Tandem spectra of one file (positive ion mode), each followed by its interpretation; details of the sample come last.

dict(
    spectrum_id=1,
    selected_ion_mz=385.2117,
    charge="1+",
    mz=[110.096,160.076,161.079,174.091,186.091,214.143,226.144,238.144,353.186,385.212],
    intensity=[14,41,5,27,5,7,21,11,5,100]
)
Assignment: Composition C22H29N2O4+; not identified further. Likely class: Corynanthean-type alkaloids. Estimated probability 1.00. Retention time: 12.9 min.
Peaks: m/z 110.096 C7H12N+; m/z 160.076 C10H10NO+; m/z 174.091 C11H12NO+; m/z 186.091 C12H12NO+; m/z 214.143 C11H20NO3+; m/z 226.144 C12H20NO3+; m/z 238.144 C13H20NO3+; m/z 353.186 C21H25N2O3+; m/z 385.212 C22H29N2O4+ precursor

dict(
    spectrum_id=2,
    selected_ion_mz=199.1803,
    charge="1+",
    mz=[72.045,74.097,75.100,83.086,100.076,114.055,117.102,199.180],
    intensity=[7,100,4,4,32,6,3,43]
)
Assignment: Ion C11H23N2O+, likely [M+H]+ of C11H22N2O; structure open. Likely class: Organic carbonic acids and derivatives. Estimated probability 0.95. Retention time: 12.9 min.
Candidates for C11H22N2O [M+H]+, with the chance of each: 3-cyclohexyl-1,1-diethylurea, CCN(CC)C(=O)NC1CCCCC1 0.20; not listed 0.80
Peaks: m/z 72.045 C3H6NO+; m/z 74.097 C4H12N+; m/z 83.086 C6H11+; m/z 100.076 C5H10NO+; m/z 199.180 C11H23N2O+ precursor

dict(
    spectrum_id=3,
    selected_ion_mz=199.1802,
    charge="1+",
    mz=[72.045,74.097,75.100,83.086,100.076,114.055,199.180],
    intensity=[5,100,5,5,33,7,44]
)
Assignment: Ion C11H23N2O+, likely [M+H]+ of C11H22N2O; structure open. Likely class: Organic carbonic acids and derivatives. Estimated probability 0.95. Retention time: 12.7 min.
Candidates for C11H22N2O [M+H]+, with the chance of each: 3-cyclohexyl-1,1-diethylurea, CCN(CC)C(=O)NC1CCCCC1 0.20; not listed 0.80
Peaks: m/z 72.045 C3H6NO+; m/z 74.097 C4H12N+; m/z 83.086 C6H11+; m/z 100.076 C5H10NO+; m/z 199.180 C11H23N2O+ precursor

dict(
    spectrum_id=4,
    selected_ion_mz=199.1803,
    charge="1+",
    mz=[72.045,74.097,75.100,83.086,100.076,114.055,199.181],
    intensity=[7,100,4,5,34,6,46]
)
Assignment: Ion C11H23N2O+, likely [M+H]+ of C11H22N2O; structure open. Likely class: Organic carbonic acids and derivatives. Estimated probability 0.96. Retention time: 12.7 min.
Candidates for C11H22N2O [M+H]+, with the chance of each: 3-cyclohexyl-1,1-diethylurea, CCN(CC)C(=O)NC1CCCCC1 0.20; not listed 0.80
Peaks: m/z 72.045 C3H6NO+; m/z 74.097 C4H12N+; m/z 83.086 C6H11+; m/z 100.076 C5H10NO+; m/z 199.181 C11H23N2O+ precursor

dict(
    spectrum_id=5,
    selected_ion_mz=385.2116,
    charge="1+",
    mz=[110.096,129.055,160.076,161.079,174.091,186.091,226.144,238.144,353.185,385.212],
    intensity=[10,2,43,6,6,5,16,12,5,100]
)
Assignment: Composition C22H29N2O4+; not identified further. Likely class: Corynanthean-type alkaloids. Estimated probability 1.00. Retention time: 13.0 min.
Peaks: m/z 110.096 C7H12N+; m/z 129.055 C6H9O3+; m/z 160.076 C10H10NO+; m/z 174.091 C11H12NO+; m/z 186.091 C12H12NO+; m/z 226.144 C12H20NO3+; m/z 238.144 C13H20NO3+; m/z 353.185 C21H25N2O3+; m/z 385.212 C22H29N2O4+ precursor

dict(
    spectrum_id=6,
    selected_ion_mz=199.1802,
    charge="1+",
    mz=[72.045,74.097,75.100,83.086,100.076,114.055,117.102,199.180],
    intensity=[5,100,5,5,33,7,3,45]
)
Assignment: Ion C11H23N2O+, likely [M+H]+ of C11H22N2O; structure open. Likely class: Organic carbonic acids and derivatives. Estimated probability 0.95. Retention time: 13.0 min.
Candidates for C11H22N2O [M+H]+, with the chance of each: 3-cyclohexyl-1,1-diethylurea, CCN(CC)C(=O)NC1CCCCC1 0.20; not listed 0.80
Peaks: m/z 72.045 C3H6NO+; m/z 74.097 C4H12N+; m/z 83.086 C6H11+; m/z 100.076 C5H10NO+; m/z 199.180 C11H23N2O+ precursor

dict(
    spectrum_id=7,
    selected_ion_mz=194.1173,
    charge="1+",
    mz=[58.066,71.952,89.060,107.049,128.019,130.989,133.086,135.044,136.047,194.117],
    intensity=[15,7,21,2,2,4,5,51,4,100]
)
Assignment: Composition C11H16NO2+; not identified further. Estimated probability 1.00. Retention time: 13.0 min.
Candidates for C11H16NO2 [M]+, with the chance of each: (4-carboxyphenyl)methyl-trimethylazanium, C[N+](C)(C)Cc1ccc(C(=O)O)cc1 0.15; not listed 0.85
Peaks: m/z 58.066 C3H8N+; m/z 107.049 C7H7O+; m/z 135.044 C8H7O2+; m/z 194.117 C11H16NO2+ precursor

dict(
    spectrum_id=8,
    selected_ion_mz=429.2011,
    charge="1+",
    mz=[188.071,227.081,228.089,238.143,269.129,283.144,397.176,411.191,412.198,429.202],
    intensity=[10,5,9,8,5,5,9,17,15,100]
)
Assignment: Ion C23H29N2O6+, likely [M+H]+ of C23H28N2O6; structure open. Estimated probability 0.96. Retention time: 12.7 min.
Peaks: m/z 188.071 C11H10NO2+; m/z 227.081 C13H11N2O2+; m/z 228.089 C13H12N2O2+•; m/z 238.143 C13H20NO3+; m/z 269.129 C16H17N2O2+; m/z 283.144 C17H19N2O2+; m/z 397.176 C22H25N2O5+; m/z 411.191 C23H27N2O5+; m/z 412.198 C23H28N2O5+•; m/z 429.202 C23H29N2O6+ precursor

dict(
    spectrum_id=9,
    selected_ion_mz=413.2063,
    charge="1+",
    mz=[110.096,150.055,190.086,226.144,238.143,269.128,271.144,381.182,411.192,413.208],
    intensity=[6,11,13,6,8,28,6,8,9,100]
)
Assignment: Ion C23H29N2O5+, likely [M+H]+ of C23H28N2O5; structure open. Estimated probability 0.95. Retention time: 13.0 min.
Peaks: m/z 110.096 C7H12N+; m/z 150.055 C8H8NO2+; m/z 190.086 C11H12NO2+; m/z 226.144 C12H20NO3+; m/z 238.143 C13H20NO3+; m/z 269.128 C16H17N2O2+; m/z 271.144 C16H19N2O2+; m/z 381.182 C22H25N2O4+; m/z 413.208 C23H29N2O5+ precursor

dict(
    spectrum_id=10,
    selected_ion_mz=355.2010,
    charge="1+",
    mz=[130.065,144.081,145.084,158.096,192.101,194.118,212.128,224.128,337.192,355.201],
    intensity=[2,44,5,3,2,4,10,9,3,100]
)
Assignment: Composition C21H27N2O3+; not identified further. Estimated probability 1.00. Retention time: 12.7 min.
Peaks: m/z 144.081 C10H10N+; m/z 158.096 C11H12N+; m/z 192.101 C11H14NO2+; m/z 194.118 C11H16NO2+; m/z 212.128 C11H18NO3+; m/z 224.128 C12H18NO3+; m/z 337.192 C21H25N2O2+; m/z 355.201 C21H27N2O3+ precursor

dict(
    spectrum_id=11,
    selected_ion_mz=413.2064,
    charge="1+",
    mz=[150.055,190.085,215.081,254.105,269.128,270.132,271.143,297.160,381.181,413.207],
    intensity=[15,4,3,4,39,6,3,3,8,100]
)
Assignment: Ion C23H29N2O5+, likely [M+H]+ of C23H28N2O5; structure open. Estimated probability 0.98. Retention time: 12.6 min.
Peaks: m/z 150.055 C8H8NO2+; m/z 190.085 C11H12NO2+; m/z 215.081 C12H11N2O2+; m/z 269.128 C16H17N2O2+; m/z 271.143 C16H19N2O2+; m/z 297.160 C18H21N2O2+; m/z 381.181 C22H25N2O4+; m/z 413.207 C23H29N2O5+ precursor

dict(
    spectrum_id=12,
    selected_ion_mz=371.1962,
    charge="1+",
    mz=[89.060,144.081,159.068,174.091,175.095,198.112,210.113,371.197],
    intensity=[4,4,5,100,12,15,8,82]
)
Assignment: Ion C21H27N2O4+, likely [M+H]+ of C21H26N2O4; structure open. Estimated probability 0.97. Retention time: 12.8 min.
Peaks: m/z 144.081 C10H10N+; m/z 174.091 C11H12NO+; m/z 198.112 C10H16NO3+; m/z 210.113 C11H16NO3+; m/z 371.197 C21H27N2O4+ precursor

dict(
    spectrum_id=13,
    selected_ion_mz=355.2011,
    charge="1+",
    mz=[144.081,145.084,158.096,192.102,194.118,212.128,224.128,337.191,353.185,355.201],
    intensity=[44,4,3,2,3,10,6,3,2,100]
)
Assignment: Composition C21H27N2O3+; not identified further. Estimated probability 1.00. Retention time: 12.7 min.
Peaks: m/z 144.081 C10H10N+; m/z 158.096 C11H12N+; m/z 192.102 C11H14NO2+; m/z 194.118 C11H16NO2+; m/z 212.128 C11H18NO3+; m/z 224.128 C12H18NO3+; m/z 337.191 C21H25N2O2+; m/z 355.201 C21H27N2O3+ precursor

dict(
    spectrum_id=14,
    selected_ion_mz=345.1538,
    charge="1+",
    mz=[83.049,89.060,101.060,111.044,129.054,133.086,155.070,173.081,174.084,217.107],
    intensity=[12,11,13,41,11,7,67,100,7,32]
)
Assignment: Composition C16H25O8+; not identified further. Estimated probability 0.92. Retention time: 12.6 min.
Peaks: m/z 83.049 C5H7O+; m/z 89.060 C4H9O2+; m/z 101.060 C5H9O2+; m/z 111.044 C6H7O2+; m/z 129.054 C6H9O3+; m/z 133.086 C6H13O3+; m/z 155.070 C8H11O3+; m/z 173.081 C8H13O4+; m/z 217.107 C10H17O5+

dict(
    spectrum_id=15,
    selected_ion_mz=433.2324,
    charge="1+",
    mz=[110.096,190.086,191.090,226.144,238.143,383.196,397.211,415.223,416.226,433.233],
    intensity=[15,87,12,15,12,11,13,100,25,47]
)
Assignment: Ion C23H33N2O6+, likely [M+H]+ of C23H32N2O6; structure open. Estimated probability 0.99. Retention time: 12.6 min.
Peaks: m/z 110.096 C7H12N+; m/z 190.086 C11H12NO2+; m/z 226.144 C12H20NO3+; m/z 238.143 C13H20NO3+; m/z 383.196 C22H27N2O4+; m/z 397.211 C23H29N2O4+; m/z 415.223 C23H31N2O5+; m/z 433.233 C23H33N2O6+ precursor

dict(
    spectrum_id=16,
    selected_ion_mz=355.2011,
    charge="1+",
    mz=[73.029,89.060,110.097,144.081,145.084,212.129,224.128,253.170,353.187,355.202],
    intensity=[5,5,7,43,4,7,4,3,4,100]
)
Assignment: Composition C21H27N2O3+; not identified further. Estimated probability 1.00. Retention time: 12.9 min.
Peaks: m/z 73.029 C3H5O2+; m/z 110.097 C7H12N+; m/z 144.081 C10H10N+; m/z 212.129 C11H18NO3+; m/z 224.128 C12H18NO3+; m/z 253.170 C17H21N2+; m/z 355.202 C21H27N2O3+ precursor

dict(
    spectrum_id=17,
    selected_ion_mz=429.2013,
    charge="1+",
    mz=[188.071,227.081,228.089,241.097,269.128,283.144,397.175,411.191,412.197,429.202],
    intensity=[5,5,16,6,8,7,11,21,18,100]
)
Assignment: Ion C23H29N2O6+, likely [M+H]+ of C23H28N2O6; structure open. Estimated probability 0.96. Retention time: 12.6 min.
Peaks: m/z 188.071 C11H10NO2+; m/z 227.081 C13H11N2O2+; m/z 228.089 C13H12N2O2+•; m/z 241.097 C14H13N2O2+; m/z 269.128 C16H17N2O2+; m/z 283.144 C17H19N2O2+; m/z 397.175 C22H25N2O5+; m/z 411.191 C23H27N2O5+; m/z 412.197 C23H28N2O5+•; m/z 429.202 C23H29N2O6+ precursor

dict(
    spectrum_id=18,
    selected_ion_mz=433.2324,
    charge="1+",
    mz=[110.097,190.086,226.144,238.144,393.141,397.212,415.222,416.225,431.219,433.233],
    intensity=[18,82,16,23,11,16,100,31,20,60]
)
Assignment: Ion C23H33N2O6+, likely [M+H]+ of C23H32N2O6; structure open. Estimated probability 0.99. Retention time: 12.7 min.
Peaks: m/z 110.097 C7H12N+; m/z 190.086 C11H12NO2+; m/z 226.144 C12H20NO3+; m/z 238.144 C13H20NO3+; m/z 397.212 C23H29N2O4+; m/z 415.222 C23H31N2O5+; m/z 433.233 C23H33N2O6+ precursor

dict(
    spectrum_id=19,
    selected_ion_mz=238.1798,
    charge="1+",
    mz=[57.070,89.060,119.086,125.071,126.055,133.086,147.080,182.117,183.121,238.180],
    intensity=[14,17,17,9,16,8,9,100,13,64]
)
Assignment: Ion C14H24NO2+, likely [M+H]+ of C14H23NO2; structure open. Estimated probability 0.93. Retention time: 12.9 min.
Peaks: m/z 57.070 C4H9+; m/z 119.086 C9H11+; m/z 126.055 C6H8NO2+; m/z 182.117 C10H16NO2+; m/z 238.180 C14H24NO2+ precursor

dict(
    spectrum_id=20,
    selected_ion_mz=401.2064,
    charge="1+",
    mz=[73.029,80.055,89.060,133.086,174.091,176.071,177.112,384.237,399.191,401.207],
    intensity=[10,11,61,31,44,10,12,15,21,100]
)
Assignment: Ion C22H29N2O5+, likely [M+H]+ of C22H28N2O5; structure open. Likely class: Corynanthean-type alkaloids. Estimated probability 0.96. Retention time: 13.0 min.
Peaks: m/z 73.029 C3H5O2+; m/z 174.091 C11H12NO+; m/z 176.071 C10H10NO2+; m/z 401.207 C22H29N2O5+ precursor

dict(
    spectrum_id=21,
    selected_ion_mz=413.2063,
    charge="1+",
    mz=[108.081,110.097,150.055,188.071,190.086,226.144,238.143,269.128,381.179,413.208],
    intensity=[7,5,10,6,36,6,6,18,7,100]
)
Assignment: Composition C23H29N2O5+; not identified further. Estimated probability 0.97. Retention time: 13.0 min.
Peaks: m/z 108.081 C7H10N+; m/z 110.097 C7H12N+; m/z 150.055 C8H8NO2+; m/z 188.071 C11H10NO2+; m/z 190.086 C11H12NO2+; m/z 226.144 C12H20NO3+; m/z 238.143 C13H20NO3+; m/z 269.128 C16H17N2O2+; m/z 381.179 C22H25N2O4+; m/z 413.208 C23H29N2O5+ precursor

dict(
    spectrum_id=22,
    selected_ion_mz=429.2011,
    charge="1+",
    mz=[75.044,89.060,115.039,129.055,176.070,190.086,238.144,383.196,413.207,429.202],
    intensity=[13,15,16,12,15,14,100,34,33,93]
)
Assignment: Composition C23H29N2O6+; not identified further. Estimated probability 0.99. Retention time: 12.9 min.
Peaks: m/z 75.044 C3H7O2+; m/z 115.039 C5H7O3+; m/z 129.055 C6H9O3+; m/z 176.070 C10H10NO2+; m/z 190.086 C11H12NO2+; m/z 238.144 C13H20NO3+; m/z 383.196 C22H27N2O4+; m/z 429.202 C23H29N2O6+ precursor

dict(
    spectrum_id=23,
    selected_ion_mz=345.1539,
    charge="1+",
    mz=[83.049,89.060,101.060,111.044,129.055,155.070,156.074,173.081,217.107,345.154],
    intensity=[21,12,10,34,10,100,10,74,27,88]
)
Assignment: Composition C16H25O8+; not identified further. Estimated probability 0.92. Retention time: 12.9 min.
Peaks: m/z 83.049 C5H7O+; m/z 89.060 C4H9O2+; m/z 101.060 C5H9O2+; m/z 111.044 C6H7O2+; m/z 129.055 C6H9O3+; m/z 155.070 C8H11O3+; m/z 173.081 C8H13O4+; m/z 217.107 C10H17O5+; m/z 345.154 C16H25O8+ precursor

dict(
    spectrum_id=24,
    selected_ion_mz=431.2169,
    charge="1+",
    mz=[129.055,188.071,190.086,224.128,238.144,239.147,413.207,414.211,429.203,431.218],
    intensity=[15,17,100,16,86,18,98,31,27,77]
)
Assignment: Ion C23H31N2O6+, likely [M+H]+ of C23H30N2O6; structure open. Estimated probability 0.90. Retention time: 13.0 min.
Peaks: m/z 129.055 C6H9O3+; m/z 188.071 C11H10NO2+; m/z 190.086 C11H12NO2+; m/z 224.128 C12H18NO3+; m/z 238.144 C13H20NO3+; m/z 413.207 C23H29N2O5+; m/z 431.218 C23H31N2O6+ precursor

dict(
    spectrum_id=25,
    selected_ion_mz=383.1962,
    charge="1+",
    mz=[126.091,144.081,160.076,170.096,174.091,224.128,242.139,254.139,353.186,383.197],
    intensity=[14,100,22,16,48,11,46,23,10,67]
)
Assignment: Composition C22H27N2O4+; not identified further. Estimated probability 0.99. Retention time: 12.8 min.
Peaks: m/z 126.091 C7H12NO+; m/z 144.081 C10H10N+; m/z 160.076 C10H10NO+; m/z 170.096 C12H12N+; m/z 174.091 C11H12NO+; m/z 224.128 C12H18NO3+; m/z 242.139 C12H20NO4+; m/z 254.139 C13H20NO4+; m/z 353.186 C21H25N2O3+; m/z 383.197 C22H27N2O4+ precursor

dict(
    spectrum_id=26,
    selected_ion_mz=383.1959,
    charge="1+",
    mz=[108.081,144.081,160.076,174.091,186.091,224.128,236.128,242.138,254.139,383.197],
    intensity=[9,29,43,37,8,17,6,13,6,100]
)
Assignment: Composition C22H27N2O4+; not identified further. Estimated probability 0.99. Retention time: 12.7 min.
Peaks: m/z 108.081 C7H10N+; m/z 144.081 C10H10N+; m/z 160.076 C10H10NO+; m/z 174.091 C11H12NO+; m/z 186.091 C12H12NO+; m/z 224.128 C12H18NO3+; m/z 236.128 C13H18NO3+; m/z 242.138 C12H20NO4+; m/z 254.139 C13H20NO4+; m/z 383.197 C22H27N2O4+ precursor

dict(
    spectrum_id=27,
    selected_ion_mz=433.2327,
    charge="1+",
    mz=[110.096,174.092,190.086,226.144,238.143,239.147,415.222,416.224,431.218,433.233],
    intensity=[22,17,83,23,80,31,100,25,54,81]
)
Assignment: Ion C23H33N2O6+, likely [M+H]+ of C23H32N2O6; structure open. Estimated probability 0.97. Retention time: 12.7 min.
Peaks: m/z 110.096 C7H12N+; m/z 174.092 C11H12NO+; m/z 190.086 C11H12NO2+; m/z 226.144 C12H20NO3+; m/z 238.143 C13H20NO3+; m/z 415.222 C23H31N2O5+; m/z 433.233 C23H33N2O6+ precursor

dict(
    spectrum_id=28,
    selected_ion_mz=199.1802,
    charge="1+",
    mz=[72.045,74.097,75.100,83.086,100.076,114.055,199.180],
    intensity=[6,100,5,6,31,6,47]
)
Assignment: Ion C11H23N2O+, likely [M+H]+ of C11H22N2O; structure open. Likely class: Organic carbonic acids and derivatives. Estimated probability 0.95. Retention time: 12.9 min.
Candidates for C11H22N2O [M+H]+, with the chance of each: 3-cyclohexyl-1,1-diethylurea, CCN(CC)C(=O)NC1CCCCC1 0.20; not listed 0.80
Peaks: m/z 72.045 C3H6NO+; m/z 74.097 C4H12N+; m/z 83.086 C6H11+; m/z 100.076 C5H10NO+; m/z 199.180 C11H23N2O+ precursor

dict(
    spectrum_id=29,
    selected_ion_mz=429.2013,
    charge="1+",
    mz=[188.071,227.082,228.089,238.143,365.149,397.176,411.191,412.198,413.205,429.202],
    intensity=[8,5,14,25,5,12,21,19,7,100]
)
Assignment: Ion C23H29N2O6+, likely [M+H]+ of C23H28N2O6; structure open. Estimated probability 0.96. Retention time: 12.7 min.
Peaks: m/z 188.071 C11H10NO2+; m/z 227.082 C13H11N2O2+; m/z 228.089 C13H12N2O2+•; m/z 238.143 C13H20NO3+; m/z 365.149 C21H21N2O4+; m/z 397.176 C22H25N2O5+; m/z 411.191 C23H27N2O5+; m/z 412.198 C23H28N2O5+•; m/z 429.202 C23H29N2O6+ precursor

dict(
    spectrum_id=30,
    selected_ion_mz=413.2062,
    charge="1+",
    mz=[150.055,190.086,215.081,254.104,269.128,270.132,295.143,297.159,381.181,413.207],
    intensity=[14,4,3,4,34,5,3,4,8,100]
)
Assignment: Ion C23H29N2O5+, likely [M+H]+ of C23H28N2O5; structure open. Estimated probability 0.98. Retention time: 12.7 min.
Peaks: m/z 150.055 C8H8NO2+; m/z 190.086 C11H12NO2+; m/z 215.081 C12H11N2O2+; m/z 254.104 C15H14N2O2+•; m/z 269.128 C16H17N2O2+; m/z 295.143 C18H19N2O2+; m/z 297.159 C18H21N2O2+; m/z 381.181 C22H25N2O4+; m/z 413.207 C23H29N2O5+ precursor

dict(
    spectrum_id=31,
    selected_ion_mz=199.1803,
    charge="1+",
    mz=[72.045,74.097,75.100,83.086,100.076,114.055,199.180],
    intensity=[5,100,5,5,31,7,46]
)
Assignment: Ion C11H23N2O+, likely [M+H]+ of C11H22N2O; structure open. Likely class: Organic carbonic acids and derivatives. Estimated probability 0.95. Retention time: 12.8 min.
Candidates for C11H22N2O [M+H]+, with the chance of each: 3-cyclohexyl-1,1-diethylurea, CCN(CC)C(=O)NC1CCCCC1 0.20; not listed 0.80
Peaks: m/z 72.045 C3H6NO+; m/z 74.097 C4H12N+; m/z 83.086 C6H11+; m/z 100.076 C5H10NO+; m/z 199.180 C11H23N2O+ precursor

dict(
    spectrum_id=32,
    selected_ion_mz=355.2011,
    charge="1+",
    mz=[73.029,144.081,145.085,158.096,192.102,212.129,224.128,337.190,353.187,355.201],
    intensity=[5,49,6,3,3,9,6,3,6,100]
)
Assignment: Composition C21H27N2O3+; not identified further. Estimated probability 1.00. Retention time: 12.8 min.
Peaks: m/z 73.029 C3H5O2+; m/z 144.081 C10H10N+; m/z 158.096 C11H12N+; m/z 192.102 C11H14NO2+; m/z 212.129 C11H18NO3+; m/z 224.128 C12H18NO3+; m/z 337.190 C21H25N2O2+; m/z 355.201 C21H27N2O3+ precursor

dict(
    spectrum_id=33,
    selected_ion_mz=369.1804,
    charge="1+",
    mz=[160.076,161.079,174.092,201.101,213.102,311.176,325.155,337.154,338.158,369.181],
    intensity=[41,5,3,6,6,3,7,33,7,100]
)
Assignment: C21H24N2O4, [M+H]+: Mitraphylline or an isomer (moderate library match). COC(=O)C1=COC(C)C2CN3CCC4(C(=O)Nc5ccccc54)C3CC12. (Organoheterocyclic compounds > Indolizidines). Retention time: 13.0 min.
Peaks: m/z 160.076 C10H10NO+; m/z 213.102 C13H13N2O+; m/z 325.155 C19H21N2O3+; m/z 337.154 C20H21N2O3+; m/z 369.181 C21H25N2O4+ precursor

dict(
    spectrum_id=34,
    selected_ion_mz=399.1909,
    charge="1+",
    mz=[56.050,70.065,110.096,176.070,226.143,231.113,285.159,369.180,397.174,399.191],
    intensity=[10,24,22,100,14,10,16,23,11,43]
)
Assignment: Ion C22H27N2O5+, likely [M+H]+ of C22H26N2O5; structure open. Estimated probability 0.96. Retention time: 12.7 min.
Peaks: m/z 56.050 C3H6N+; m/z 70.065 C4H8N+; m/z 110.096 C7H12N+; m/z 176.070 C10H10NO2+; m/z 226.143 C12H20NO3+; m/z 231.113 C13H15N2O2+; m/z 285.159 C17H21N2O2+; m/z 369.180 C21H25N2O4+; m/z 399.191 C22H27N2O5+ precursor

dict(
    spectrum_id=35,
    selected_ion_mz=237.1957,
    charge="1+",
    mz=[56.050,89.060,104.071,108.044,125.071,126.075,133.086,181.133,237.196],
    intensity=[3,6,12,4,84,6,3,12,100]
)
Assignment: Ion C14H25N2O+, likely [M+H]+ of C14H24N2O; structure open. Estimated probability 0.95. Retention time: 12.7 min.
Peaks: m/z 108.044 C6H6NO+; m/z 125.071 C6H9N2O+; m/z 181.133 C10H17N2O+; m/z 237.196 C14H25N2O+ precursor

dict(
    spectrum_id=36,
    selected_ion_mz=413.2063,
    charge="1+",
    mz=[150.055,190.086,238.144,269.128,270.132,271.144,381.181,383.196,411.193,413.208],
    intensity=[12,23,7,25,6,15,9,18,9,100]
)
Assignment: Ion C23H29N2O5+, likely [M+H]+ of C23H28N2O5; structure open. Estimated probability 0.94. Retention time: 12.9 min.
Peaks: m/z 150.055 C8H8NO2+; m/z 190.086 C11H12NO2+; m/z 238.144 C13H20NO3+; m/z 269.128 C16H17N2O2+; m/z 271.144 C16H19N2O2+; m/z 381.181 C22H25N2O4+; m/z 383.196 C22H27N2O4+; m/z 413.208 C23H29N2O5+ precursor

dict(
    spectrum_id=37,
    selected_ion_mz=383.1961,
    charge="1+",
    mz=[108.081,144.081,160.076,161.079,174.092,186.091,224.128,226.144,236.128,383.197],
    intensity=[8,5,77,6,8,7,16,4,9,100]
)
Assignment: Ion C22H27N2O4+, likely [M+H]+ of C22H26N2O4; structure open. Likely class: Corynanthean-type alkaloids. Estimated probability 0.98. Retention time: 12.9 min.
Peaks: m/z 108.081 C7H10N+; m/z 144.081 C10H10N+; m/z 160.076 C10H10NO+; m/z 174.092 C11H12NO+; m/z 186.091 C12H12NO+; m/z 224.128 C12H18NO3+; m/z 226.144 C12H20NO3+; m/z 236.128 C13H18NO3+; m/z 383.197 C22H27N2O4+ precursor

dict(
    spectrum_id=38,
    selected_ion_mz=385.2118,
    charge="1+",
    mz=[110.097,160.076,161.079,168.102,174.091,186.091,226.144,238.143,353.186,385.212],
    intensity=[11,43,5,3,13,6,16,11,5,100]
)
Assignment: Composition C22H29N2O4+; not identified further. Likely class: Corynanthean-type alkaloids. Estimated probability 1.00. Retention time: 13.1 min.
Peaks: m/z 110.097 C7H12N+; m/z 160.076 C10H10NO+; m/z 168.102 C9H14NO2+; m/z 174.091 C11H12NO+; m/z 186.091 C12H12NO+; m/z 226.144 C12H20NO3+; m/z 238.143 C13H20NO3+; m/z 353.186 C21H25N2O3+; m/z 385.212 C22H29N2O4+ precursor

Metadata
Organism or sample type: Mitragyna speciosa
MS platform: Q Exactive Plus
Run details: strain: red vein; material: leaf; method: positive mode, Q Exactive Plus
Dataset: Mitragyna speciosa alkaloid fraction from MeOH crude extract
Tags: Natural Product
Repository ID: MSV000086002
